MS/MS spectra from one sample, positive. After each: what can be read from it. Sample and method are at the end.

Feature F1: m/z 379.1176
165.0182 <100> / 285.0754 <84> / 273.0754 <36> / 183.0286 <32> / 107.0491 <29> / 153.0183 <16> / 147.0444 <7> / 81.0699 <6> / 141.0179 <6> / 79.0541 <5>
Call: C22H19O6+; most likely C22H18O6 as [M+H]+. No structure assigned. Retention 6.3 min.
Candidates for C22H18O6 [M+H]+, with the chance of each: Phelligrin A, O=C1CC(c2ccc(O)cc2)Oc2cc(O)c(Cc3ccccc3O)c(O)c21, p=0.13; O=C1CC(c2ccc(O)cc2)Oc2c(Cc3ccccc3O)c(O)cc(O)c21 (in silico), p=0.04; other, p=0.83
Annotated peaks: 79.0541: C6H7+; 81.0699: C6H9+; 107.0491: C7H7O+; 141.0179: C6H5O4+; 147.0444: C9H7O2+; 153.0183: C7H5O4+; 165.0182: C8H5O4+; 183.0286: C8H7O5+; 273.0754: C15H13O5+; 285.0754: C16H13O5+

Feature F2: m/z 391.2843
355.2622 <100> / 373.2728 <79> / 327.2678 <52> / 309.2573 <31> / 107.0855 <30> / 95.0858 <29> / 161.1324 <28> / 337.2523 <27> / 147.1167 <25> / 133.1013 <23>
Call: Ion formula C24H39O4+; adduct and structure open. Retention 6.3 min.
Candidates for C24H38O4 [M+H]+, with the chance of each: 3alpha,12beta-Dihydroxy-5beta-chol-9(11)-en-24-oic Acid, CC(CCC(=O)O)C1CCC2C3CCC4CC(O)CCC4(C)C3=CC(O)C12C, p=0.08; CC(CC(O)C(=O)O)C1CCC2C3C(=O)CC4CCCCC4(C)C3CCC12C, p=0.05; 3beta-Hydroxy-11-oxo-5beta-cholan-24-oic Acid, CC(CCC(=O)O)C1CCC2C3CCC4CC(O)CCC4(C)C3C(=O)CC12C, p=0.04; other, p=0.83
Annotated peaks: 95.0858: C7H11+; 107.0855: C8H11+; 133.1013: C10H13+; 147.1167: C11H15+; 161.1324: C12H17+; 309.2573: C23H33+; 327.2678: C23H35O+; 337.2523: C24H33O+; 355.2622: C24H35O2+; 373.2728: C24H37O3+

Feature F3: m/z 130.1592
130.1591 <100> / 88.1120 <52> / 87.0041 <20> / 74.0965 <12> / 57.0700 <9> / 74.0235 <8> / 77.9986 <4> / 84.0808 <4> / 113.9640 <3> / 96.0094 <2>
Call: Ion formula C8H20N+; adduct and structure open. Retention 6.3 min.
Annotated peaks: 57.0700: C4H9+; 74.0965: C4H12N+; 88.1120: C5H14N+; 130.1591: C8H20N+ (precursor)

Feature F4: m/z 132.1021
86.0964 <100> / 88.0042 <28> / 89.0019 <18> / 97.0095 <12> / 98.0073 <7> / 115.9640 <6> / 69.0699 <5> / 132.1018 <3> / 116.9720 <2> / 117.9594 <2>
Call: C6H14NO2+; most likely C6H13NO2 as [M+H]+. No structure assigned. Retention 6.3 min.
Candidates for C6H13NO2 [M+H]+, with the chance of each: Leucine, CC(C)CC(N)C(=O)O, p=0.13; Isoleucine, CCC(C)C(N)C(=O)O, p=0.06; Norleucine, CCCCC(N)C(=O)O, p=0.04; other, p=0.77
Annotated peaks: 69.0699: C5H9+; 86.0964: C5H12N+; 132.1018: C6H14NO2+ (precursor)

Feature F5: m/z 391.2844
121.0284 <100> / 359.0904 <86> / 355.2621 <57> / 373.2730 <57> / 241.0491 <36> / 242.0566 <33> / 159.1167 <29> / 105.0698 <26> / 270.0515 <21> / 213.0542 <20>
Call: Ion formula C24H39O4+; adduct and structure open. Retention 6.4 min.
Candidates for C24H38O4 [M+H]+, with the chance of each: CC(CCC(=O)O)C1CCC2C3CC(=O)C4CC(O)CCC4(C)C3CCC12C, p=0.09; 3beta,7alpha-Dihydroxychol-4-en-24-oic Acid, CC(CCC(=O)O)C1CCC2C3C(O)CC4=CC(O)CCC4(C)C3CCC12C, p=0.04; 3alpha,12alpha-Dihydroxy-5beta-chol-8-en-24-oic Acid, CC(CCC(=O)O)C1CCC2C3=C(CC(O)C21C)C1(C)CCC(O)CC1CC3, p=0.04; other, p=0.83
Annotated peaks: 105.0698: C8H9+; 121.0284: C7H5O2+; 159.1167: C12H15+; 355.2621: C24H35O2+; 373.2730: C24H37O3+

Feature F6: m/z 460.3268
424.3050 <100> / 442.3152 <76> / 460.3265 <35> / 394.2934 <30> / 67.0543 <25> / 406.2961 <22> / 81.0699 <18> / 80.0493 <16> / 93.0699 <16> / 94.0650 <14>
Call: Ion formula C24H46NO7+; adduct and structure open. Retention 6.4 min.
Annotated peaks: 67.0543: C5H7+; 80.0493: C5H6N+; 81.0699: C6H9+; 93.0699: C7H9+; 94.0650: C6H8N+; 394.2934: C23H40NO4+; 406.2961: C24H40NO4+; 424.3050: C24H42NO5+; 442.3152: C24H44NO6+; 460.3265: C24H46NO7+ (precursor)

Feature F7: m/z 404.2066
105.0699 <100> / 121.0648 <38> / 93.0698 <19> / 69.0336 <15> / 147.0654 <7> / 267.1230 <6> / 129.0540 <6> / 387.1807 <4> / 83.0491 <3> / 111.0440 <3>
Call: C22H30NO6+; most likely C22H26O6 as [M+NH4]+. No structure assigned. Retention 6.4 min.
Candidates for C22H26O6 [M+NH4]+, with the chance of each: Cc1ccc(C2OC3COC(c4ccc(C)cc4)OC3C(C(O)CO)O2)cc1, p=0.47; Cc1ccc(C2OCC(C(O)C(O)C3COC(c4ccc(C)cc4)O3)O2)cc1, p=0.09; Cc1ccccc1C1OC2COC(c3ccccc3C)OC2C(C(O)CO)O1, p=0.04; Cc1ccc(C2OCC(C3OC(c4ccc(C)cc4)OC3C(O)CO)O2)cc1, p=0.03; other, p=0.37
Annotated peaks: 69.0336: C4H5O+; 93.0698: C7H9+; 105.0699: C8H9+; 121.0648: C8H9O+; 129.0540: C6H9O3+; 147.0654: C6H11O4+; 267.1230: C14H19O5+

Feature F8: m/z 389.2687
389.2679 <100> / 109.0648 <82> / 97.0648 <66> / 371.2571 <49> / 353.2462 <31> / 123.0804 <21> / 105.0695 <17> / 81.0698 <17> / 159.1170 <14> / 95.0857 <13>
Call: Ion formula C24H37O4+; adduct and structure open. Retention 6.4 min.
Annotated peaks: 81.0698: C6H9+; 95.0857: C7H11+; 97.0648: C6H9O+; 105.0695: C8H9+; 109.0648: C7H9O+; 123.0804: C8H11O+; 159.1170: C12H15+; 353.2462: C24H33O2+; 371.2571: C24H35O3+; 389.2679: C24H37O4+ (precursor)

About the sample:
Species: Mus musculus
Mass spectrometer: Q Exactive
Study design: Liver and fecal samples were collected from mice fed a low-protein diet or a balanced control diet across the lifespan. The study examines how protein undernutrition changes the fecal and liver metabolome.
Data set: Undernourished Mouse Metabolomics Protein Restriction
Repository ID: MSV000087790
